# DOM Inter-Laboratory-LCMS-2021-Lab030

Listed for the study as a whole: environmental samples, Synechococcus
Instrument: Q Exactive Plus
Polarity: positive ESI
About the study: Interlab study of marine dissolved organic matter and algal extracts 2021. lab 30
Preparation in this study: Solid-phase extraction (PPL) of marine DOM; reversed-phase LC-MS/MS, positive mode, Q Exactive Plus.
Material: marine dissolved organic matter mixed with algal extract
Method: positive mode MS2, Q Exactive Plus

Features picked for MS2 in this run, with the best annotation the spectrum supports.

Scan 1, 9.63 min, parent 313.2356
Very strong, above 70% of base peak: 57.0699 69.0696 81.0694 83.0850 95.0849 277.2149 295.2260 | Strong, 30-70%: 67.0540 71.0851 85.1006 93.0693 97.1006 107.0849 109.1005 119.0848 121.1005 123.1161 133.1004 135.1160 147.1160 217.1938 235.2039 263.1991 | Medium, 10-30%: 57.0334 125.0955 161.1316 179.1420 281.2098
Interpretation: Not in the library, but it fragments like FA 18:2 offset by +31.9898 = +O2. Formula C18H32O4, [M+H]+. Likely change: two more oxygens. The link is tentative.
Peak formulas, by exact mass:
57.0699: C4H9+
67.0540: C5H7+
69.0696: C5H9+
71.0851: C5H11+
81.0694: C6H9+
83.0850: C6H11+
85.1006: C6H13+
93.0693: C7H9+
95.0849: C7H11+
97.1006: C7H13+
107.0849: C8H11+
109.1005: C8H13+
119.0848: C9H11+
123.1161: C9H15+
125.0955: C8H13O+
133.1004: C10H13+
135.1160: C10H15+
147.1160: C11H15+
161.1316: C12H17+
179.1420: C12H19O+
277.2149: C18H29O2+ loss of 2 H2O
295.2260: C18H31O3+ loss of H2O

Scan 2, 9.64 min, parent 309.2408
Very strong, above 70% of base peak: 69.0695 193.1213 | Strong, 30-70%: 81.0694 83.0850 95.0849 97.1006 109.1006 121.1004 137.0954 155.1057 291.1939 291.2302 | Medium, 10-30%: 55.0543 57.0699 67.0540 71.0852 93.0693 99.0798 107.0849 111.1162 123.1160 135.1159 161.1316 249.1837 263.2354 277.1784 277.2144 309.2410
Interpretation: Level 3: related to the [M+H]+ ion of b-Caryophyllene oxide, C=C1CCC2OC2(C)CCC2C1CC2(C)C, with +C4H8O2 (+88.0524 Da). So [M+H]+ of C19H32O3. The link is tentative.
Peak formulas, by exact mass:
55.0543: C4H7+
57.0699: C4H9+
67.0540: C5H7+
69.0695: C5H9+
81.0694: C6H9+
83.0850: C6H11+
93.0693: C7H9+
95.0849: C7H11+
97.1006: C7H13+
107.0849: C8H11+
109.1006: C8H13+
111.1162: C8H15+
123.1160: C9H15+
135.1159: C10H15+
137.0954: C9H13O+
155.1057: C9H15O2+
161.1316: C12H17+
193.1213: C12H17O2+
249.1837: C16H25O2+ loss of C3H8O
291.2302: C19H31O2+ loss of H2O
309.2410: C19H33O3+ precursor

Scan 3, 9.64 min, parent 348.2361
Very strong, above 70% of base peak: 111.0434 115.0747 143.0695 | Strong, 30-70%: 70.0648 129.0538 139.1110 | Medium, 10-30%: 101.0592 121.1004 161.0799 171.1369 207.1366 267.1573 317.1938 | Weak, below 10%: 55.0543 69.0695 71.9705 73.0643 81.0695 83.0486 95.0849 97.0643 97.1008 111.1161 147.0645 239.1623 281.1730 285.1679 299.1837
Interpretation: The ion is C17H34NO6+. Likely class: Fatty Acyls.
Peak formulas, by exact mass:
55.0543: C4H7+
69.0695: C5H9+
73.0643: C4H9O+
81.0695: C6H9+
83.0486: C5H7O+
97.0643: C6H9O+
101.0592: C5H9O2+
111.0434: C6H7O2+
111.1161: C8H15+
115.0747: C6H11O2+
129.0538: C6H9O3+
139.1110: C9H15O+
143.0695: C7H11O3+
161.0799: C7H13O4+
171.1369: C10H19O2+
239.1623: C14H23O3+
267.1573: C15H23O4+ loss of C2H11NO2
281.1730: C16H25O4+ loss of CH9NO2
285.1679: C15H25O5+ loss of C2H9NO
299.1837: C16H27O5+ loss of CH7NO
317.1938: C16H29O6+ loss of CH5N

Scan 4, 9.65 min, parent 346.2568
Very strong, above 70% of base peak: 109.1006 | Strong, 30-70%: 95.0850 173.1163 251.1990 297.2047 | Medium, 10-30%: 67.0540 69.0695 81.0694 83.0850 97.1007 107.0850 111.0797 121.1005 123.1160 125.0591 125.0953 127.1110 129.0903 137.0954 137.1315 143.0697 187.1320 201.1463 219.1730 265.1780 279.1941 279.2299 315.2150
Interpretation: The ion is C18H36NO5+.
Peak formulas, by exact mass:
67.0540: C5H7+
69.0695: C5H9+
81.0694: C6H9+
83.0850: C6H11+
95.0850: C7H11+
97.1007: C7H13+
107.0850: C8H11+
109.1006: C8H13+
111.0797: C7H11O+
123.1160: C9H15+
125.0591: C7H9O2+
125.0953: C8H13O+
127.1110: C8H15O+
129.0903: C7H13O2+
137.0954: C9H13O+
137.1315: C10H17+
143.0697: C7H11O3+
173.1163: C9H17O3+
187.1320: C10H19O3+
219.1730: C15H23O+
251.1990: C16H27O2+ loss of C2H9NO3
265.1780: C16H25O3+ loss of C2H11NO2
279.1941: C17H27O3+ loss of CH9NO2
297.2047: C17H29O4+ loss of CH7NO
315.2150: C17H31O5+ loss of CH5N

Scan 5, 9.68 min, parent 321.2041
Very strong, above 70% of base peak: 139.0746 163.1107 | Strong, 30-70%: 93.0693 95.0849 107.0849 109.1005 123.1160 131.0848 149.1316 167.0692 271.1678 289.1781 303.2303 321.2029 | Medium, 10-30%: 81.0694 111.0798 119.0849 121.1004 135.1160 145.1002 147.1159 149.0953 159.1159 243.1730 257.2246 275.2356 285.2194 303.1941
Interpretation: The ion is C19H29O4+.
Peak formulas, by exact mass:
81.0694: C6H9+
93.0693: C7H9+
95.0849: C7H11+
107.0849: C8H11+
109.1005: C8H13+
111.0798: C7H11O+
119.0849: C9H11+
123.1160: C9H15+
131.0848: C10H11+
135.1160: C10H15+
139.0746: C8H11O2+
145.1002: C11H13+
147.1159: C11H15+
149.0953: C10H13O+
149.1316: C11H17+
159.1159: C12H15+
163.1107: C11H15O+
167.0692: C9H11O3+
243.1730: C17H23O+ loss of C2H6O3
271.1678: C18H23O2+ loss of CH6O2
289.1781: C18H25O3+ loss of CH4O
303.1941: C19H27O3+ loss of H2O
321.2029: C19H29O4+ precursor

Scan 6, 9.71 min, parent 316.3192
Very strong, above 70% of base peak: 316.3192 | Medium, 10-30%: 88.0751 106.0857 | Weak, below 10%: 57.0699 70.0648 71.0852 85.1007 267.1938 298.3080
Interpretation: The ion is C19H42NO2+.
Peak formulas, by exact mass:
57.0699: C4H9+
71.0852: C5H11+
85.1007: C6H13+
298.3080: C19H40NO+ loss of H2O
316.3192: C19H42NO2+ precursor

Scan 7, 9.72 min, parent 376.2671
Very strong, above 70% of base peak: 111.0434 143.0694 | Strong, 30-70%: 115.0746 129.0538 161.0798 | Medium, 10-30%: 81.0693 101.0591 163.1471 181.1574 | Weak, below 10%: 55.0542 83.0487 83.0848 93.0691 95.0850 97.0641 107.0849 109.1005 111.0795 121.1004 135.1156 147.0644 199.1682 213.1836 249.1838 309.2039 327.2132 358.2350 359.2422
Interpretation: Ion C19H38NO6+, likely [M+NH4]+ of C19H34O6; structure open. Likely class: Fatty Acyls.
Peak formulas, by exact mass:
55.0542: C4H7+
81.0693: C6H9+
83.0487: C5H7O+
83.0848: C6H11+
93.0691: C7H9+
95.0850: C7H11+
97.0641: C6H9O+
101.0591: C5H9O2+
107.0849: C8H11+
109.1005: C8H13+
111.0434: C6H7O2+
111.0795: C7H11O+
115.0746: C6H11O2+
129.0538: C6H9O3+
135.1156: C10H15+
143.0694: C7H11O3+
147.0644: C6H11O4+
161.0798: C7H13O4+
163.1471: C12H19+
181.1574: C12H21O+
199.1682: C12H23O2+
213.1836: C13H25O2+
249.1838: C16H25O2+
309.2039: C18H29O4+ loss of CH9NO2

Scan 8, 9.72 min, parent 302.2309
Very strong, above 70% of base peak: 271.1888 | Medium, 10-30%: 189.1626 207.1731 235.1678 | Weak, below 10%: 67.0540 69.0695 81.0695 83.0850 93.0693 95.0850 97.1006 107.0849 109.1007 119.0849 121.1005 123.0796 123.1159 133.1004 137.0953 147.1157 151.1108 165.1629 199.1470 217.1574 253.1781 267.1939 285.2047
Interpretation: The ion is C16H32NO4+.
Peak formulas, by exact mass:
83.0850: C6H11+
93.0693: C7H9+
95.0850: C7H11+
97.1006: C7H13+
107.0849: C8H11+
119.0849: C9H11+
133.1004: C10H13+
137.0953: C9H13O+
189.1626: C14H21+
199.1470: C15H19+
207.1731: C14H23O+ loss of C2H9NO3
217.1574: C15H21O+ loss of CH11NO3
235.1678: C15H23O2+ loss of CH9NO2
253.1781: C15H25O3+ loss of CH7NO
271.1888: C15H27O4+ loss of CH5N
285.2047: C16H29O4+ loss of NH3

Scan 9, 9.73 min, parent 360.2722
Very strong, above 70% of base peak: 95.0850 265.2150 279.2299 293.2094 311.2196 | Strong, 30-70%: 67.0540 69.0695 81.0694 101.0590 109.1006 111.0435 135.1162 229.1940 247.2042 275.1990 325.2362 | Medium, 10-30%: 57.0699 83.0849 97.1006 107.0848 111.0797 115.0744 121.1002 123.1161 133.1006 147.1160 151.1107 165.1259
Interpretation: Ion C19H38NO5+, likely [M+NH4]+ of C19H34O5; structure open.
Peak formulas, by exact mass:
57.0699: C4H9+
67.0540: C5H7+
69.0695: C5H9+
81.0694: C6H9+
83.0849: C6H11+
95.0850: C7H11+
97.1006: C7H13+
101.0590: C5H9O2+
107.0848: C8H11+
109.1006: C8H13+
111.0435: C6H7O2+
111.0797: C7H11O+
115.0744: C6H11O2+
123.1161: C9H15+
133.1006: C10H13+
135.1162: C10H15+
147.1160: C11H15+
151.1107: C10H15O+
165.1259: C11H17O+
229.1940: C17H25+
247.2042: C17H27O+
265.2150: C17H29O2+ loss of C2H9NO3
275.1990: C18H27O2+ loss of CH11NO3
279.2299: C18H31O2+ loss of CH7NO3
293.2094: C18H29O3+ loss of CH9NO2
311.2196: C18H31O4+ loss of CH7NO
325.2362: C19H33O4+ loss of H2O + NH3

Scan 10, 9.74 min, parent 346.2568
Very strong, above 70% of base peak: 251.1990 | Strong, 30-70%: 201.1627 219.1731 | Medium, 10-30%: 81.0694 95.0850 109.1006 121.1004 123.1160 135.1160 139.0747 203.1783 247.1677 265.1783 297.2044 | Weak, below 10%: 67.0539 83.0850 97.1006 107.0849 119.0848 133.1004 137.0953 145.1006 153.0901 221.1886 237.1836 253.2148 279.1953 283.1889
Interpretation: The ion is C18H36NO5+.
Peak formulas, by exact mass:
67.0539: C5H7+
81.0694: C6H9+
83.0850: C6H11+
95.0850: C7H11+
97.1006: C7H13+
107.0849: C8H11+
109.1006: C8H13+
119.0848: C9H11+
123.1160: C9H15+
133.1004: C10H13+
135.1160: C10H15+
137.0953: C9H13O+
139.0747: C8H11O2+
145.1006: C11H13+
153.0901: C9H13O2+
201.1627: C15H21+
203.1783: C15H23+
219.1731: C15H23O+
221.1886: C15H25O+
237.1836: C15H25O2+
247.1677: C16H23O2+ loss of C2H13NO3
251.1990: C16H27O2+ loss of C2H9NO3
253.2148: C16H29O2+ loss of C2H7NO3
265.1783: C16H25O3+ loss of C2H11NO2
283.1889: C16H27O4+ loss of C2H9NO
297.2044: C17H29O4+ loss of CH7NO

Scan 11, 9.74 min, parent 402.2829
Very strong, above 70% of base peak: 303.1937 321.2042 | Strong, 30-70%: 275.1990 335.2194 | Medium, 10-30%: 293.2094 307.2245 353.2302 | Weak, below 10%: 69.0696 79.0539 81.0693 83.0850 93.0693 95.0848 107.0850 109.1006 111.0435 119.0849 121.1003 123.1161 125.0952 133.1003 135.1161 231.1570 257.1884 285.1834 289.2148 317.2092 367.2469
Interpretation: Ion C21H40NO6+, likely [M+NH4]+ of C21H36O6; structure open.
Peak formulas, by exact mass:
69.0696: C5H9+
79.0539: C6H7+
81.0693: C6H9+
83.0850: C6H11+
93.0693: C7H9+
95.0848: C7H11+
107.0850: C8H11+
109.1006: C8H13+
111.0435: C6H7O2+
119.0849: C9H11+
123.1161: C9H15+
125.0952: C8H13O+
133.1003: C10H13+
135.1161: C10H15+
231.1570: C12H23O4+
257.1884: C18H25O+
275.1990: C18H27O2+
285.1834: C19H25O2+
289.2148: C19H29O2+
293.2094: C18H29O3+
303.1937: C19H27O3+ loss of C2H13NO3
307.2245: C19H31O3+ loss of C2H9NO3
317.2092: C20H29O3+ loss of CH11NO3
321.2042: C19H29O4+ loss of C2H11NO2
335.2194: C20H31O4+ loss of CH9NO2
353.2302: C20H33O5+ loss of CH7NO
367.2469: C21H35O5+ loss of H2O + NH3

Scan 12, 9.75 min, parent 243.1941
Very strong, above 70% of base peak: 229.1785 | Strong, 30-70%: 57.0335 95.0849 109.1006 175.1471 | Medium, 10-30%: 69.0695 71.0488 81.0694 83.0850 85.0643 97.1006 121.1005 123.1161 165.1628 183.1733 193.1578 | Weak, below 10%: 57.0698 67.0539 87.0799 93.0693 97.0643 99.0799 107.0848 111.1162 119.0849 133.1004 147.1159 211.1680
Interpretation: The ion is C14H27O3+.
Peak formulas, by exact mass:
57.0335: C3H5O+
57.0698: C4H9+
67.0539: C5H7+
69.0695: C5H9+
71.0488: C4H7O+
81.0694: C6H9+
83.0850: C6H11+
85.0643: C5H9O+
87.0799: C5H11O+
93.0693: C7H9+
95.0849: C7H11+
97.0643: C6H9O+
97.1006: C7H13+
99.0799: C6H11O+
107.0848: C8H11+
109.1006: C8H13+
111.1162: C8H15+
119.0849: C9H11+
123.1161: C9H15+
133.1004: C10H13+
147.1159: C11H15+ loss of C3H12O3
165.1628: C12H21+ loss of C2H6O3
175.1471: C13H19+ loss of CH8O3
183.1733: C12H23O+ loss of C2H4O2
193.1578: C13H21O+ loss of CH6O2
211.1680: C13H23O2+ loss of CH4O
229.1785: C13H25O3+ loss of CH2

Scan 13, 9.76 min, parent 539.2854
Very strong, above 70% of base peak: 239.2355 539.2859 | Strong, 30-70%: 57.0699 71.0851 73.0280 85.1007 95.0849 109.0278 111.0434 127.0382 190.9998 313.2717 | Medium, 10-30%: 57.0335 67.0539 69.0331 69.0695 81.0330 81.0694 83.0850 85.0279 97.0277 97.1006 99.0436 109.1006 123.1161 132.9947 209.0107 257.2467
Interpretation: The ion is C25H47O10S+. This ion alone may not settle the call.
Peak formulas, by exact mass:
57.0335: C3H5O+
57.0699: C4H9+
67.0539: C5H7+
69.0331: C4H5O+
69.0695: C5H9+
71.0851: C5H11+
73.0280: C3H5O2+
81.0330: C5H5O+
81.0694: C6H9+
83.0850: C6H11+
85.0279: C4H5O2+
85.1007: C6H13+
95.0849: C7H11+
97.0277: C5H5O2+
97.1006: C7H13+
99.0436: C5H7O2+
109.0278: C6H5O2+
109.1006: C8H13+
111.0434: C6H7O2+
123.1161: C9H15+
127.0382: C6H7O3+
132.9947: C4H5O3S+
190.9998: C6H7O5S+
209.0107: C6H9O6S+
239.2355: C16H31O+
257.2467: C16H33O2+
313.2717: C19H37O3+
539.2859: C25H47O10S+ precursor

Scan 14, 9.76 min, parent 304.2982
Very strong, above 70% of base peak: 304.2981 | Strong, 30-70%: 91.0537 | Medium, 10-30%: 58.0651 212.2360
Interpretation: Benzododecinium, CCCCCCCCCCCC[N+](C)(C)Cc1ccccc1 or a close isomer (C21H38N, [M]+). Likely class: Benzene and substituted derivatives.
Peak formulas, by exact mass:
58.0651: C3H8N+
91.0537: C7H7+
212.2360: C14H30N+ loss of C7H8
304.2981: C21H38N+ precursor
Possible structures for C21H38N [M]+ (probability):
Benzododecinium, CCCCCCCCCCCC[N+](C)(C)Cc1ccccc1: 0.97
something else: 0.03

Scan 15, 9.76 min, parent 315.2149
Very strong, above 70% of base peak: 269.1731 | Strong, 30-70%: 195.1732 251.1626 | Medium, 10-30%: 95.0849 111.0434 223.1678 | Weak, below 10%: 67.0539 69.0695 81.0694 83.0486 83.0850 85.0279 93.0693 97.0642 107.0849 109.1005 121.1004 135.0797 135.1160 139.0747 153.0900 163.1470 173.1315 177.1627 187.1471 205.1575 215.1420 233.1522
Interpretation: Ion C17H31O5+, likely [M+H]+ of C17H30O5; structure open.
Peak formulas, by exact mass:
81.0694: C6H9+
83.0486: C5H7O+
93.0693: C7H9+
95.0849: C7H11+
107.0849: C8H11+
109.1005: C8H13+
111.0434: C6H7O2+
135.1160: C10H15+
163.1470: C12H19+
177.1627: C13H21+
187.1471: C14H19+
195.1732: C13H23O+
205.1575: C14H21O+
223.1678: C14H23O2+ loss of C3H8O3
233.1522: C15H21O2+ loss of C2H10O3
251.1626: C15H23O3+ loss of C2H8O2
269.1731: C15H25O4+ loss of C2H6O

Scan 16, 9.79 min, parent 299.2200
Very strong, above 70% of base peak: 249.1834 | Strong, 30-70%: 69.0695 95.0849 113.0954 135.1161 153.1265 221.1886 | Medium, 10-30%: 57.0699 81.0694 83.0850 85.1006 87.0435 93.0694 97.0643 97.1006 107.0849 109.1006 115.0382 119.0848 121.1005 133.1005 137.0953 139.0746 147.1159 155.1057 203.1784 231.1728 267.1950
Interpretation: The ion is C17H31O4+.
Peak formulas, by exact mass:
57.0699: C4H9+
69.0695: C5H9+
81.0694: C6H9+
83.0850: C6H11+
85.1006: C6H13+
87.0435: C4H7O2+
93.0694: C7H9+
95.0849: C7H11+
97.0643: C6H9O+
97.1006: C7H13+
107.0849: C8H11+
109.1006: C8H13+
113.0954: C7H13O+
115.0382: C5H7O3+
119.0848: C9H11+
133.1005: C10H13+
135.1161: C10H15+
137.0953: C9H13O+
139.0746: C8H11O2+
147.1159: C11H15+
153.1265: C10H17O+
155.1057: C9H15O2+
203.1784: C15H23+ loss of C2H8O4
221.1886: C15H25O+ loss of C2H6O3
231.1728: C16H23O+ loss of CH8O3
249.1834: C16H25O2+ loss of CH6O2

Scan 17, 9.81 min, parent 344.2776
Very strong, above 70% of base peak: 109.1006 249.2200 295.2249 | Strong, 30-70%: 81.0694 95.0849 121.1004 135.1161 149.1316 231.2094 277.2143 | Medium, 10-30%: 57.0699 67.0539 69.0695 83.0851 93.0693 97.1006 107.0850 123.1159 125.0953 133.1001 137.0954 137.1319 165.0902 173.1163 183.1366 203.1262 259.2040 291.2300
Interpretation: The ion is C19H38NO4+.
Peak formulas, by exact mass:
57.0699: C4H9+
67.0539: C5H7+
69.0695: C5H9+
81.0694: C6H9+
83.0851: C6H11+
93.0693: C7H9+
95.0849: C7H11+
97.1006: C7H13+
107.0850: C8H11+
109.1006: C8H13+
123.1159: C9H15+
125.0953: C8H13O+
133.1001: C10H13+
135.1161: C10H15+
137.0954: C9H13O+
137.1319: C10H17+
149.1316: C11H17+
165.0902: C10H13O2+
173.1163: C9H17O3+
183.1366: C11H19O2+
203.1262: C10H19O4+
231.2094: C17H27+
249.2200: C17H29O+ loss of C2H9NO3
259.2040: C18H27O+ loss of CH11NO3
277.2143: C18H29O2+ loss of CH9NO2
291.2300: C19H31O2+ loss of 2 H2O + NH3
295.2249: C18H31O3+ loss of CH7NO

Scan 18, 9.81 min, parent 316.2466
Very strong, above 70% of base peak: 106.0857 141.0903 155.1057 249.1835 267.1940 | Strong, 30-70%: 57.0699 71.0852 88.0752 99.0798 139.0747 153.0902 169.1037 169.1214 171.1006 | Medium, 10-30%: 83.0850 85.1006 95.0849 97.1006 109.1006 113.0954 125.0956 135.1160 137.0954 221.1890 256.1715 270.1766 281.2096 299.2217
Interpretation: The ion is C17H34NO4+.
Peak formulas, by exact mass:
57.0699: C4H9+
71.0852: C5H11+
83.0850: C6H11+
85.1006: C6H13+
95.0849: C7H11+
97.1006: C7H13+
99.0798: C6H11O+
109.1006: C8H13+
113.0954: C7H13O+
125.0956: C8H13O+
135.1160: C10H15+
137.0954: C9H13O+
139.0747: C8H11O2+
141.0903: C8H13O2+
153.0902: C9H13O2+
155.1057: C9H15O2+
169.1214: C10H17O2+
171.1006: C9H15O3+
221.1890: C15H25O+ loss of C2H9NO3
249.1835: C16H25O2+ loss of CH9NO2
267.1940: C16H27O3+ loss of CH7NO
281.2096: C17H29O3+ loss of H2O + NH3

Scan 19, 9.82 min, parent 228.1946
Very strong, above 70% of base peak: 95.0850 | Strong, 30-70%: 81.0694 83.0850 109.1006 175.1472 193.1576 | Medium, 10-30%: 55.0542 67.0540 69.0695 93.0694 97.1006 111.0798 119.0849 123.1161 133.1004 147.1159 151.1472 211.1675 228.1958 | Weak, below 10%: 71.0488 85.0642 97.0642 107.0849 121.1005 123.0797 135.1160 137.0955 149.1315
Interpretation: The ion is C13H26NO2+. Likely class: Fatty Acyls.
Peak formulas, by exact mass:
55.0542: C4H7+
67.0540: C5H7+
69.0695: C5H9+
71.0488: C4H7O+
81.0694: C6H9+
83.0850: C6H11+
85.0642: C5H9O+
93.0694: C7H9+
95.0850: C7H11+
97.0642: C6H9O+
97.1006: C7H13+
107.0849: C8H11+
109.1006: C8H13+
111.0798: C7H11O+
119.0849: C9H11+
123.0797: C8H11O+
123.1161: C9H15+
133.1004: C10H13+ loss of C3H13NO2
135.1160: C10H15+ loss of C3H11NO2
147.1159: C11H15+ loss of C2H11NO2
149.1315: C11H17+ loss of C2H9NO2
151.1472: C11H19+ loss of C2H7NO2
175.1472: C13H19+ loss of 2 H2O + NH3
193.1576: C13H21O+ loss of H2O + NH3
211.1675: C13H23O2+ loss of NH3
228.1958: C13H26NO2+ precursor

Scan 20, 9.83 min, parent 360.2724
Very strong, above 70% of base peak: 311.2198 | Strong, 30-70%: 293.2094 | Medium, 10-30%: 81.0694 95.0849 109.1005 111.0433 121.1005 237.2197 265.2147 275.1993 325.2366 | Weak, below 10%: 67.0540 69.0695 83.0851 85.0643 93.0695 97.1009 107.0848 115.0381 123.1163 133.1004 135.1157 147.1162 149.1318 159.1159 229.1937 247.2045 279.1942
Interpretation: Ion C19H38NO5+, likely [M+NH4]+ of C19H34O5; structure open.
Peak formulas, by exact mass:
67.0540: C5H7+
69.0695: C5H9+
81.0694: C6H9+
83.0851: C6H11+
85.0643: C5H9O+
93.0695: C7H9+
95.0849: C7H11+
107.0848: C8H11+
109.1005: C8H13+
111.0433: C6H7O2+
115.0381: C5H7O3+
123.1163: C9H15+
133.1004: C10H13+
135.1157: C10H15+
147.1162: C11H15+
149.1318: C11H17+
159.1159: C12H15+
229.1937: C17H25+
237.2197: C16H29O+
247.2045: C17H27O+
265.2147: C17H29O2+ loss of C2H9NO3
275.1993: C18H27O2+ loss of CH11NO3
279.1942: C17H27O3+ loss of C2H11NO2
293.2094: C18H29O3+ loss of CH9NO2
311.2198: C18H31O4+ loss of CH7NO
